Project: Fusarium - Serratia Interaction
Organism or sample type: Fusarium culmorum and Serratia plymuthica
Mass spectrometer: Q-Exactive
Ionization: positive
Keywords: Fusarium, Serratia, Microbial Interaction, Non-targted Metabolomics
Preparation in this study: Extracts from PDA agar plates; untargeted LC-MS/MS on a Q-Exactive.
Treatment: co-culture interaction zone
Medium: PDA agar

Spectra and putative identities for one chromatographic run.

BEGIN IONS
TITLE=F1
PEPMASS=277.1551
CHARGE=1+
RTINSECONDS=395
86.097 41 C5H12N+
107.049 20 C7H7O+
120.081 6
136.076 100 C8H10NO+
171.113 13 C8H15N2O2+
175.087 5
204.138 31 C13H18NO+ (loss of C2H3NO2)
232.134 7 C14H18NO2+ (loss of CH3NO)
249.160 30 C14H21N2O2+ (loss of CO)
277.154 57 C15H21N2O3+ precursor
END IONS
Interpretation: [M+H]+ of C15H20N2O3. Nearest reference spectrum Cyclo(Tyr-Leu), CC(C)CC1NC(=O)C(Cc2ccc(O)cc2)NC1=O; the fit is partial, so an isomer is as likely. (Organic acids and derivatives > Carboxylic acids and derivatives)

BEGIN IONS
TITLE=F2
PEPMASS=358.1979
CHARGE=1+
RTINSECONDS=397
86.097 92 C5H12N+
116.071 100 C5H10NO2+
149.071 6 C8H9N2O+
225.124 11 C11H17N2O3+
229.155 6 C11H21N2O3+
313.175 5 C15H25N2O5+ (loss of CH3NO)
END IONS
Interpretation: Likely formula C16H27N3O6 ([M+H]+, ion C16H28N3O6+). Likely class: Carboxylic acids and derivatives. Confidence 0.96.
Candidates for C16H27N3O6 [M+H]+, with the chance of each: CCC(C)C(NC(=O)C(CO)NC(C)=O)C(=O)N1CCCC1C(=O)O (in silico) 12% | other 88%

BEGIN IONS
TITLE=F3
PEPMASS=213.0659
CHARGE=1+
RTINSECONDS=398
84.960 5
105.070 17
137.096 4
167.060 5 C11H7N2+ (loss of CH2O2)
185.071 75 C11H9N2O+ (loss of CO)
195.092 9
213.066 100 C12H9N2O2+ precursor
END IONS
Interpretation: Likely formula C12H8N2O2 ([M+H]+, ion C12H9N2O2+). Confidence 0.98.
Candidates for C12H8N2O2 [M+H]+, with the chance of each: 9H-pyrido[3,4-b]indole-3-carboxylic acid, O=C(O)c1cc2c(cn1)[nH]c1ccccc12 18% | 9H-Pyrido[3,4-b]indole-1-carboxylic acid, O=C(O)c1nccc2c1[nH]c1ccccc12 4% | other 78%

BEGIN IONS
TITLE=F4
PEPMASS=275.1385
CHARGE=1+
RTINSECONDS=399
84.081 33 C5H10N+
102.091 17 C5H12NO+
130.065 14 C9H8N+
130.086 56 C6H12NO2+
172.112 100 C12H14N+
185.108 18 C12H13N2+ (loss of C3H6O3)
188.071 4 C11H10NO2+ (loss of C4H9NO)
210.950 6
211.123 5 C14H15N2+ (loss of CH2O2 + H2O)
229.134 62 C14H17N2O+ (loss of CH2O2)
257.129 44 C15H17N2O2+ (loss of H2O)
275.139 55 C15H19N2O3+ precursor
END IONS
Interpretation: Likely formula C15H18N2O3 ([M+H]+, ion C15H19N2O3+). Confidence 0.97.
Candidates for C15H18N2O3 [M+H]+, with the chance of each: CC(C)C(NCC(=O)c1c[nH]c2ccccc12)C(=O)O (in silico) 12% | other 88%

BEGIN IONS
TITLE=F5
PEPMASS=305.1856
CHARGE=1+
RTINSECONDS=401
96.081 5 C6H10N+
98.096 6 C6H12N+
114.091 6 C6H12NO+
122.097 8 C8H12N+
140.107 100 C8H14NO+
146.097 5 C10H12N+
156.126 7
172.112 5 C12H14N+
174.128 21 C12H16N+
190.122 9 C12H16NO+
205.097 6 C11H13N2O2+
220.133 14 C13H18NO2+ (loss of C4H7NO)
259.180 7 C16H23N2O+ (loss of CH2O2)
305.186 76 C17H25N2O3+ precursor
END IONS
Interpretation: Likely formula C17H24N2O3 ([M+H]+, ion C17H25N2O3+). Confidence 0.85.
Candidates for C17H24N2O3 [M+H]+, with the chance of each: CC1CC(C)CN(C(=O)NC(Cc2ccccc2)C(=O)O)C1 44% | CCC1CCCCN1C(=O)NC(Cc1ccccc1)C(=O)O 5% | other 51%

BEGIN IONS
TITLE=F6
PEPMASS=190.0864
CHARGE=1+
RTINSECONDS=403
117.070 4 C9H9+ (loss of C2H3NO2)
120.045 6 C7H6NO+ (loss of C4H6O)
120.081 4 C8H10N+ (loss of C3H2O2)
130.029 4
130.065 5 C9H8N+ (loss of C2H4O2)
144.081 11 C10H10N+ (loss of CH2O2)
148.039 88 C8H6NO2+ (loss of C3H6)
162.091 100 C10H12NO+ (loss of CO)
172.076 69 C11H10NO+ (loss of H2O)
190.086 50 C11H12NO2+ precursor
END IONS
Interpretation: Likely formula C11H11NO2 ([M+H]+, ion C11H12NO2+). Confidence 0.70.
Candidates for C11H11NO2 [M+H]+, with the chance of each: 1-propylindole-2,3-dione, CCCN1C(=O)C(=O)c2ccccc21 16% | 6-propan-2-yl-1H-indole-2,3-dione, CC(C)c1ccc2c(c1)NC(=O)C2=O 4% | other 80%

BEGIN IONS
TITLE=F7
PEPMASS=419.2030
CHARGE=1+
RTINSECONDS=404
100.076 20 C5H10NO+
142.123 15 C8H16NO+
185.093 14 C8H13N2O3+
229.155 100 C11H21N2O3+
239.139 20 C12H19N2O3+
257.150 63 C12H21N2O4+
271.165 99 C13H23N2O4+
299.160 15 C14H23N2O5+
355.187 13 C17H27N2O6+ (loss of CH2O2 + H2O)
373.198 18 C17H29N2O7+ (loss of CH2O2)
383.180 26 C18H27N2O7+ (loss of 2 H2O)
391.208 39 C17H31N2O8+ (loss of CO)
401.191 20 C18H29N2O8+ (loss of H2O)
419.203 20 C18H31N2O9+ precursor
END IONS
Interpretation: Ion formula C18H31N2O9+; adduct and structure open. Confidence 0.97.

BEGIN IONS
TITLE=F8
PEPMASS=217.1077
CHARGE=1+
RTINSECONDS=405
81.034 4 C5H5O+
83.049 4 C5H7O+
99.044 13 C5H7O2+
101.060 100 C5H9O2+
111.044 7 C6H7O2+
127.039 25 C6H7O3+ (loss of C4H10O2)
145.050 8 C6H9O4+ (loss of C4H8O)
155.070 15 C8H11O3+ (loss of C2H6O2)
155.107 8 C9H15O2+ (loss of CH2O3)
173.081 11 C8H13O4+ (loss of C2H4O)
199.097 15 C10H15O4+ (loss of H2O)
217.107 12 C10H17O5+ precursor
END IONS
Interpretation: Tentative composition C10H17O5+. Confidence 0.51.
